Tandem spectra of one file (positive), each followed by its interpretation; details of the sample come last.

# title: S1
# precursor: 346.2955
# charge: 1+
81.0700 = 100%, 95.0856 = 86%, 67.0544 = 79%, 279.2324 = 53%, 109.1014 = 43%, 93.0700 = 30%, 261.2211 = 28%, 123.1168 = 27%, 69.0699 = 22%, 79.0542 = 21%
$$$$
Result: Ion C19H40NO4+, likely [M+NH4]+ of C19H36O4; structure open. (p = 0.94). Elutes at 7.9 min.
Assigned peaks: 67.0544 C5H7+; 69.0699 C5H9+; 79.0542 C6H7+; 81.0700 C6H9+; 93.0700 C7H9+; 95.0856 C7H11+; 109.1014 C8H13+; 123.1168 C9H15+; 261.2211 C18H29O+ loss of CH11NO3; 279.2324 C18H31O2+ loss of CH9NO2

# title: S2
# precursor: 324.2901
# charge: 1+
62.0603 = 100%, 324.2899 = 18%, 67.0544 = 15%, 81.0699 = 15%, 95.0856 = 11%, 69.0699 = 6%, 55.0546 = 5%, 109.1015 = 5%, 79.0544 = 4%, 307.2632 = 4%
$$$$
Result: [M+H]+ of NAE 18:2, C20H37NO2. (p = 0.99). Elutes at 7.9 min.
Assigned peaks: 55.0546 C4H7+; 62.0603 C2H8NO+; 67.0544 C5H7+; 69.0699 C5H9+; 79.0544 C6H7+; 81.0699 C6H9+; 95.0856 C7H11+; 109.1015 C8H13+; 324.2899 C20H38NO2+ precursor

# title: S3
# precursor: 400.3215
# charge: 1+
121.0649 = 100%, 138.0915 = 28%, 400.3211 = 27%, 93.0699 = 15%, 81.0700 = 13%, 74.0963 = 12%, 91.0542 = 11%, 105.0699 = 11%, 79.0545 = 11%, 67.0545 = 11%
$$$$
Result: Tentative: FA 18:2 amide of tyramine (C26H41NO2, [M+H]+). The chain is known only by its carbons and double bonds. Belongs to N-acyl amide. Elutes at 8.2 min.
Assigned peaks: 79.0545 C6H7+; 81.0700 C6H9+; 91.0542 C7H7+; 93.0699 C7H9+; 105.0699 C8H9+; 121.0649 C8H9O+; 138.0915 C8H12NO+; 400.3211 C26H42NO2+ precursor

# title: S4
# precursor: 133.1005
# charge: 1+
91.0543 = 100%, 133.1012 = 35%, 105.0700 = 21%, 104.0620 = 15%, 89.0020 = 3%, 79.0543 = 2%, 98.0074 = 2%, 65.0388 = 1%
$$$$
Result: The ion is C10H13+. (p = 0.92). Elutes at 8.1 min.
Assigned peaks: 91.0543 C7H7+ loss of C3H6; 104.0620 C8H8+•; 105.0700 C8H9+ loss of C2H4; 133.1012 C10H13+ precursor

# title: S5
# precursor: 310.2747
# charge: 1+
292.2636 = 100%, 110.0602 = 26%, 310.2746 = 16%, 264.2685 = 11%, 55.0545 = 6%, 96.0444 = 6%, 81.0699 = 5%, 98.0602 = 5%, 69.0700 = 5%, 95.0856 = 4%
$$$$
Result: The ion is C19H36NO2+. (p = 1.00). Elutes at 7.9 min.
Assigned peaks: 55.0545 C4H7+; 69.0700 C5H9+; 81.0699 C6H9+; 96.0444 C5H6NO+; 98.0602 C5H8NO+; 110.0602 C6H8NO+; 264.2685 C18H34N+ loss of CH2O2; 292.2636 C19H34NO+ loss of H2O; 310.2746 C19H36NO2+ precursor

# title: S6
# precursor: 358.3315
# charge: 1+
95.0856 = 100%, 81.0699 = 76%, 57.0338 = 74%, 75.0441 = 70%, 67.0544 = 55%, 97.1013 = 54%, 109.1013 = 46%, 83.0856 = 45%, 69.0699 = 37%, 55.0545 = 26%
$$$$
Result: Ion C21H44NO3+, likely [M+NH4]+ of C21H40O3; structure open. (p = 0.92). Elutes at 8.1 min.
Assigned peaks: 55.0545 C4H7+; 57.0338 C3H5O+; 67.0544 C5H7+; 69.0699 C5H9+; 75.0441 C3H7O2+; 81.0699 C6H9+; 83.0856 C6H11+; 95.0856 C7H11+; 97.1013 C7H13+; 109.1013 C8H13+

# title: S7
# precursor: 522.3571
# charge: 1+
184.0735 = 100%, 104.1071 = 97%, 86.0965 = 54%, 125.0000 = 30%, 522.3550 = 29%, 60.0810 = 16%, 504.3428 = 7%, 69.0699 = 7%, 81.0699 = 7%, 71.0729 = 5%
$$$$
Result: Level 3: LPC 18:1 | C26H52NO7P | [M+H]+. Double-bond position and branching are not determined. Elutes at 7.8 min.
Assigned peaks: 60.0810 C3H10N+; 69.0699 C5H9+; 81.0699 C6H9+; 86.0965 C5H12N+; 104.1071 C5H14NO+; 125.0000 C2H6O4P+; 184.0735 C5H15NO4P+; 522.3550 C26H53NO7P+ precursor

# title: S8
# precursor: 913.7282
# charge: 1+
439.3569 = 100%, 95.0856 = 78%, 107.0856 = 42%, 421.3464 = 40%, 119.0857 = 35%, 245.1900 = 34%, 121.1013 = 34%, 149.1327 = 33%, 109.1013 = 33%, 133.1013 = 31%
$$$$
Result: The ion is C60H97O6+. Likely class: Prenol lipids. (p = 0.95). Elutes at 7.9 min.
Assigned peaks: 95.0856 C7H11+; 107.0856 C8H11+; 109.1013 C8H13+; 119.0857 C9H11+; 121.1013 C9H13+; 133.1013 C10H13+; 149.1327 C11H17+; 245.1900 C17H25O+; 421.3464 C30H45O+; 439.3569 C30H47O2+

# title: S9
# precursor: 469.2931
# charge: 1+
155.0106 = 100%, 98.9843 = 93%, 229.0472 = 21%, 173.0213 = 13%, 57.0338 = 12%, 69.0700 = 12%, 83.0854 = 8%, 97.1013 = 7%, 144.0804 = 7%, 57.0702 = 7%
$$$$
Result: [M+H]+ of LPG O-16:1, C22H45O8P. (p = 0.92). Elutes at 8.0 min.
Assigned peaks: 57.0338 C3H5O+; 57.0702 C4H9+; 69.0700 C5H9+; 83.0854 C6H11+; 97.1013 C7H13+; 98.9843 H4O4P+; 155.0106 C3H8O5P+; 173.0213 C3H10O6P+; 229.0472 C6H14O7P+

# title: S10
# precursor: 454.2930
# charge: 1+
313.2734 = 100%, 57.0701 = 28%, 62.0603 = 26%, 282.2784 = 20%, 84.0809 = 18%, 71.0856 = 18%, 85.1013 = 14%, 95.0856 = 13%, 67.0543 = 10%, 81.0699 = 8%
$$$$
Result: Lipid: LPE 16:0 (C21H44NO7P, [M+H]+). Elutes at 8.2 min.
Assigned peaks: 57.0701 C4H9+; 62.0603 C2H8NO+; 67.0543 C5H7+; 71.0856 C5H11+; 81.0699 C6H9+; 84.0809 C5H10N+; 85.1013 C6H13+; 95.0856 C7H11+; 282.2784 C18H36NO+; 313.2734 C19H37O3+

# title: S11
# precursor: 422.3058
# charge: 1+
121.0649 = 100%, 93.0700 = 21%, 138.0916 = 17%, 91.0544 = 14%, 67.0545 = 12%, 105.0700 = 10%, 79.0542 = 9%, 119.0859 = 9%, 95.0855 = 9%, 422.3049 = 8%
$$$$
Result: The ion is C28H40NO2+. (p = 0.99). Elutes at 7.9 min.
Assigned peaks: 67.0545 C5H7+; 79.0542 C6H7+; 91.0544 C7H7+; 93.0700 C7H9+; 95.0855 C7H11+; 105.0700 C8H9+; 119.0859 C9H11+; 121.0649 C8H9O+; 138.0916 C8H12NO+; 422.3049 C28H40NO2+ precursor

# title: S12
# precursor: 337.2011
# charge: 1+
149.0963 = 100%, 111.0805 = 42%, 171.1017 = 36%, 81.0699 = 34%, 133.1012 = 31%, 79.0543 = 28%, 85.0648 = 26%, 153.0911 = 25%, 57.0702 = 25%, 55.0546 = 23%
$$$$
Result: Ion C19H29O5+, likely [M+H]+ of C19H28O5; structure open. (p = 0.93). Elutes at 8.1 min.
Assigned peaks: 55.0546 C4H7+; 57.0702 C4H9+; 79.0543 C6H7+; 81.0699 C6H9+; 85.0648 C5H9O+; 111.0805 C7H11O+; 133.1012 C10H13+; 149.0963 C10H13O+; 153.0911 C9H13O2+; 171.1017 C9H15O3+

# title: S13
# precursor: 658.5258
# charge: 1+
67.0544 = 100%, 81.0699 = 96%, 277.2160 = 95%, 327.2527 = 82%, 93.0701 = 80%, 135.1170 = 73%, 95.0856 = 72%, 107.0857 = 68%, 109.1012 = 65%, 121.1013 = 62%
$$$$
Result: Ion C37H72NO8+, likely [M+NH4]+ of C37H68O8; structure open. (p = 0.93). Elutes at 8.0 min.
Assigned peaks: 67.0544 C5H7+; 81.0699 C6H9+; 93.0701 C7H9+; 95.0856 C7H11+; 107.0857 C8H11+; 109.1012 C8H13+; 121.1013 C9H13+; 135.1170 C10H15+; 277.2160 C18H29O2+; 327.2527 C19H35O4+

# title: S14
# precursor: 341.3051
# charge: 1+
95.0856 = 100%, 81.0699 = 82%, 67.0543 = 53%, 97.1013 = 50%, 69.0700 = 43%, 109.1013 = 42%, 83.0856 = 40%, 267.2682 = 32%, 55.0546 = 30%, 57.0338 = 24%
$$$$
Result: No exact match. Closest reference: MG 18:1 ([M+H-H2O]+ 339.2894), shifted by +2.0157 (+H2). Ion formula C21H41O3+. Reads as two more hydrogens (a reduced form). The link is tentative. Elutes at 8.1 min.
Assigned peaks: 55.0546 C4H7+; 57.0338 C3H5O+; 67.0543 C5H7+; 69.0700 C5H9+; 81.0699 C6H9+; 83.0856 C6H11+; 95.0856 C7H11+; 97.1013 C7H13+; 109.1013 C8H13+; 267.2682 C18H35O+ loss of C3H6O2

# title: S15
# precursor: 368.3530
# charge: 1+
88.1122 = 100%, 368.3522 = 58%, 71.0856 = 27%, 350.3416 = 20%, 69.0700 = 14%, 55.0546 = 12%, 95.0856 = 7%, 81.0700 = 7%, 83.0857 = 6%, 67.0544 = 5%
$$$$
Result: Ion C23H46NO2+, likely [M+H]+ of C23H45NO2; structure open. Likely class: Fatty Acyls. (p = 0.93). Elutes at 7.8 min.
Assigned peaks: 55.0546 C4H7+; 67.0544 C5H7+; 69.0700 C5H9+; 71.0856 C5H11+; 81.0700 C6H9+; 83.0857 C6H11+; 88.1122 C5H14N+; 95.0856 C7H11+; 350.3416 C23H44NO+ loss of H2O; 368.3522 C23H46NO2+ precursor

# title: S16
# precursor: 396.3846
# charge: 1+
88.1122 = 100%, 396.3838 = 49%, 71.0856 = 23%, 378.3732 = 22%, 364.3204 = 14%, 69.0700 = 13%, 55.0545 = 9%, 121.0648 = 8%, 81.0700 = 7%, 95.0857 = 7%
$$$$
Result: Ion C25H50NO2+, likely [M+H]+ of C25H49NO2; structure open. Likely class: Fatty Acyls. (p = 0.77). Elutes at 8.3 min.
Ranked candidates for C25H49NO2 [M+H]+: CCCCCNC(=O)CCCCCCCCC=CCCCCCCCCCO (in silico) (12%); other (88%)
Assigned peaks: 55.0545 C4H7+; 69.0700 C5H9+; 71.0856 C5H11+; 81.0700 C6H9+; 88.1122 C5H14N+; 95.0857 C7H11+; 121.0648 C8H9O+; 378.3732 C25H48NO+ loss of H2O; 396.3838 C25H50NO2+ precursor

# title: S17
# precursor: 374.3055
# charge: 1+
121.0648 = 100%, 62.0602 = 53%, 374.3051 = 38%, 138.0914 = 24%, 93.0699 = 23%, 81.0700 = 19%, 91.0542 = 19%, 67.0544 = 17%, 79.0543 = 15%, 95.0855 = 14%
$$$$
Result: N-acylethanolamine; NAE 22:5; C24H39NO2; [M+H]+. Elutes at 8.1 min.
Assigned peaks: 62.0602 C2H8NO+; 67.0544 C5H7+; 79.0543 C6H7+; 81.0700 C6H9+; 91.0542 C7H7+; 93.0699 C7H9+; 95.0855 C7H11+; 121.0648 C8H9O+; 138.0914 C8H12NO+; 374.3051 C24H40NO2+ precursor

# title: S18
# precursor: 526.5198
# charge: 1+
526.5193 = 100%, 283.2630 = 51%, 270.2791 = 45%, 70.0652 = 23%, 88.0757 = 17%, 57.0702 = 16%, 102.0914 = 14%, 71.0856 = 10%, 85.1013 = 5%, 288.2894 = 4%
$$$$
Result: The ion is C33H68NO3+. (p = 0.98). Elutes at 8.2 min.
Assigned peaks: 57.0702 C4H9+; 71.0856 C5H11+; 85.1013 C6H13+; 270.2791 C17H36NO+; 283.2630 C18H35O2+; 288.2894 C17H38NO2+; 526.5193 C33H68NO3+ precursor

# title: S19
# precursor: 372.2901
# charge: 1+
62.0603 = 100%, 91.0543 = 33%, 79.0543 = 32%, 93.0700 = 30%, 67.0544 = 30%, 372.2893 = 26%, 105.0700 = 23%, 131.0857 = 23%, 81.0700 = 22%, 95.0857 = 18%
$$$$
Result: Lipid: NAE 22:6 (C24H37NO2, [M+H]+). Double-bond position and branching are not determined. Elutes at 7.8 min.
Assigned peaks: 62.0603 C2H8NO+; 67.0544 C5H7+; 79.0543 C6H7+; 81.0700 C6H9+; 91.0543 C7H7+; 93.0700 C7H9+; 95.0857 C7H11+; 105.0700 C8H9+; 131.0857 C10H11+; 372.2893 C24H38NO2+ precursor

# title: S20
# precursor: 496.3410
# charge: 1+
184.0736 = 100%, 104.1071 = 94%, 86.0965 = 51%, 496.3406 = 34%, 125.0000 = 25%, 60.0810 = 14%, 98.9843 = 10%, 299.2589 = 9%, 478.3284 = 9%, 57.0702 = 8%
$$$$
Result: Lipid: LPC 16:0 (C24H50NO7P, [M+H]+). The spectrum gives chain length, not branching or attachment site. Elutes at 8.2 min.
Assigned peaks: 57.0702 C4H9+; 60.0810 C3H10N+; 86.0965 C5H12N+; 98.9843 H4O4P+; 104.1071 C5H14NO+; 125.0000 C2H6O4P+; 184.0736 C5H15NO4P+; 299.2589 C18H35O3+; 478.3284 C24H49NO6P+ loss of H2O; 496.3406 C24H51NO7P+ precursor

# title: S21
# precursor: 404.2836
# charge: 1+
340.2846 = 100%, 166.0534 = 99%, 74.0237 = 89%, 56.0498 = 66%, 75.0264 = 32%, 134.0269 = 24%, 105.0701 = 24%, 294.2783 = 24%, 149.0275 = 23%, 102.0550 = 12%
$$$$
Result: Ion C21H42NO4S+, likely [M+H]+ of C21H41NO4S; structure open. Likely class: Carboxylic acids and derivatives. (p = 0.97). Elutes at 7.8 min.
Ranked candidates for C21H41NO4S [M+H]+: 2-(hexadecanoylamino)-4-methylsulfinylbutanoic acid, CCCCCCCCCCCCCCCC(=O)NC(CCS(C)=O)C(=O)O (in silico) (16%); other (84%)
Assigned peaks: 56.0498 C3H6N+; 74.0237 C2H4NO2+; 102.0550 C4H8NO2+; 105.0701 C8H9+; 134.0269 C4H8NO2S+; 149.0275 C5H9O3S+; 166.0534 C5H12NO3S+; 294.2783 C19H36NO+; 340.2846 C20H38NO3+ loss of CH4OS

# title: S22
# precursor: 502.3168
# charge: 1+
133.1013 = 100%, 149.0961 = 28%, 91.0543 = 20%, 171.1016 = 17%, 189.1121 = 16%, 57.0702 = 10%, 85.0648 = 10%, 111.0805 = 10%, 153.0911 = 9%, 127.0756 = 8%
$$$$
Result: C29H40O6, [M+NH4]+: CCCc1ccc(C2OC(C(O)CO)C3OC(c4ccc(CCC)cc4)OC(CCC)C3O2)cc1 or an isomer (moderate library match). Elutes at 8.1 min.
Assigned peaks: 85.0648 C5H9O+; 91.0543 C7H7+; 133.1013 C10H13+; 149.0961 C10H13O+; 153.0911 C9H13O2+; 171.1016 C9H15O3+; 189.1121 C9H17O4+

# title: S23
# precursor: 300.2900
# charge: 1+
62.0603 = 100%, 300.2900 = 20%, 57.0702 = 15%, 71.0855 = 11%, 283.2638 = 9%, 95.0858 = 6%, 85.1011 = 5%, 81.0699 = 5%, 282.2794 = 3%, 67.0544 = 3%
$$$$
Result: C18H37NO2, seen as [M+H]+. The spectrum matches Palmitoylethanolamide, CCCCCCCCCCCCCCCC(=O)NCCO (MSI level 2). Branching and double-bond position are not determined by this spectrum. Class: Organic acids and derivatives / Carboximidic acids and derivatives. Elutes at 8.1 min.
Assigned peaks: 57.0702 C4H9+; 62.0603 C2H8NO+; 67.0544 C5H7+; 71.0855 C5H11+; 81.0699 C6H9+; 85.1011 C6H13+; 95.0858 C7H11+; 282.2794 C18H36NO+ loss of H2O; 283.2638 C18H35O2+ loss of NH3; 300.2900 C18H38NO2+ precursor

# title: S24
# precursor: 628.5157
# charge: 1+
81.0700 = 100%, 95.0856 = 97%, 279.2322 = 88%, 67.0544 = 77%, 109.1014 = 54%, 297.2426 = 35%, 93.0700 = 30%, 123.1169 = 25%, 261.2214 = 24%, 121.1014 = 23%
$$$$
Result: Ion C36H70NO7+, likely [M+NH4]+ of C36H66O7; structure open. (p = 0.95). Elutes at 8.0 min.
Assigned peaks: 67.0544 C5H7+; 81.0700 C6H9+; 93.0700 C7H9+; 95.0856 C7H11+; 109.1014 C8H13+; 121.1014 C9H13+; 123.1169 C9H15+; 261.2214 C18H29O+; 279.2322 C18H31O2+; 297.2426 C18H33O3+

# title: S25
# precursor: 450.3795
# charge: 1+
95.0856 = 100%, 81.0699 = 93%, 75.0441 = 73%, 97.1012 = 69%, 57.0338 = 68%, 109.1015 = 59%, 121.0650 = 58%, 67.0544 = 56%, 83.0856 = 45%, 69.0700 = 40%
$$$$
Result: Ion C24H52NO6+, likely [M+NH4]+ of C24H48O6; structure open. (p = 0.95). Elutes at 8.1 min.
Assigned peaks: 57.0338 C3H5O+; 67.0544 C5H7+; 69.0700 C5H9+; 75.0441 C3H7O2+; 81.0699 C6H9+; 83.0856 C6H11+; 95.0856 C7H11+; 97.1012 C7H13+; 109.1015 C8H13+; 121.0650 C8H9O+

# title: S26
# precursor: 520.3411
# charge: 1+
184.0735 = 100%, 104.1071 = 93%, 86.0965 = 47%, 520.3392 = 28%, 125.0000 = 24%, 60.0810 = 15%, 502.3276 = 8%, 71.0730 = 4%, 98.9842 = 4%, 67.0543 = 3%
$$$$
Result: lysophosphatidylcholine; LPC 18:2; C26H50NO7P; [M+H]+. The chain is known only by its carbons and double bonds. Elutes at 8.0 min.
Assigned peaks: 60.0810 C3H10N+; 86.0965 C5H12N+; 104.1071 C5H14NO+; 125.0000 C2H6O4P+; 184.0735 C5H15NO4P+; 502.3276 C26H49NO6P+ loss of H2O; 520.3392 C26H51NO7P+ precursor

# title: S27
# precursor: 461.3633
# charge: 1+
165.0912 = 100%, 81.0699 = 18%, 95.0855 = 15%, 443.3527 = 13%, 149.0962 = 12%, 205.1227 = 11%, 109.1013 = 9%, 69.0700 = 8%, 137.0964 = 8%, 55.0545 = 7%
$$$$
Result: The ion is C29H49O4+. Likely class: Prenol lipids. (p = 1.00). Elutes at 7.9 min.
Assigned peaks: 55.0545 C4H7+; 69.0700 C5H9+; 81.0699 C6H9+; 95.0855 C7H11+; 109.1013 C8H13+; 137.0964 C9H13O+; 149.0962 C10H13O+; 165.0912 C10H13O2+; 205.1227 C13H17O2+; 443.3527 C29H47O3+ loss of H2O

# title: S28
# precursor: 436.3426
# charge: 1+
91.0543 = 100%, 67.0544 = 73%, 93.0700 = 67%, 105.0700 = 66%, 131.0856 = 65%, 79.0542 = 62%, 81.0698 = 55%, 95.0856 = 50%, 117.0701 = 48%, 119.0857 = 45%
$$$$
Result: The ion is C26H46NO4+. (p = 0.99). Elutes at 8.1 min.
Assigned peaks: 67.0544 C5H7+; 79.0542 C6H7+; 81.0698 C6H9+; 91.0543 C7H7+; 93.0700 C7H9+; 95.0856 C7H11+; 105.0700 C8H9+; 117.0701 C9H9+; 119.0857 C9H11+; 131.0856 C10H11+

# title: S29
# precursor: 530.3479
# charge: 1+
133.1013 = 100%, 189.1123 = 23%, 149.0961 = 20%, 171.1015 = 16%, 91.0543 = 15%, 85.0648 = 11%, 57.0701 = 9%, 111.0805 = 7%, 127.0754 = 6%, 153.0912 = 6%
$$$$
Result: Ion C31H48NO6+, likely [M+NH4]+ of C31H44O6; structure open. Likely class: Benzene and substituted derivatives. (p = 0.90). Elutes at 8.1 min.
Assigned peaks: 57.0701 C4H9+; 85.0648 C5H9O+; 91.0543 C7H7+; 111.0805 C7H11O+; 127.0754 C7H11O2+; 133.1013 C10H13+; 149.0961 C10H13O+; 153.0912 C9H13O2+; 171.1015 C9H15O3+; 189.1123 C9H17O4+

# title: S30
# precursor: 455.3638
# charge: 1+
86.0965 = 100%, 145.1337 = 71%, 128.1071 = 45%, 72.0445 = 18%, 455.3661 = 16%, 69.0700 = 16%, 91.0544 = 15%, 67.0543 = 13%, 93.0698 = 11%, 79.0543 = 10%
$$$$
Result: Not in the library, but it fragments like *NCCCCC with * = one 22:6 acyl chain offset by +57.0215 = +C2H3NO. Likely C29H46N2O2, observed as [M+H]+. The scaffold is a hypothesis. Elutes at 7.9 min.
Assigned peaks: 67.0543 C5H7+; 69.0700 C5H9+; 79.0543 C6H7+; 86.0965 C5H12N+; 91.0544 C7H7+; 93.0698 C7H9+; 128.1071 C7H14NO+; 145.1337 C7H17N2O+; 455.3661 C29H47N2O2+ precursor

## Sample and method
Sample origin: Mus musculus
Instrument: Q Exactive
This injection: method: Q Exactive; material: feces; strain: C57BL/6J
Project: Hyperglycemic Gut Antibiotic Resilience
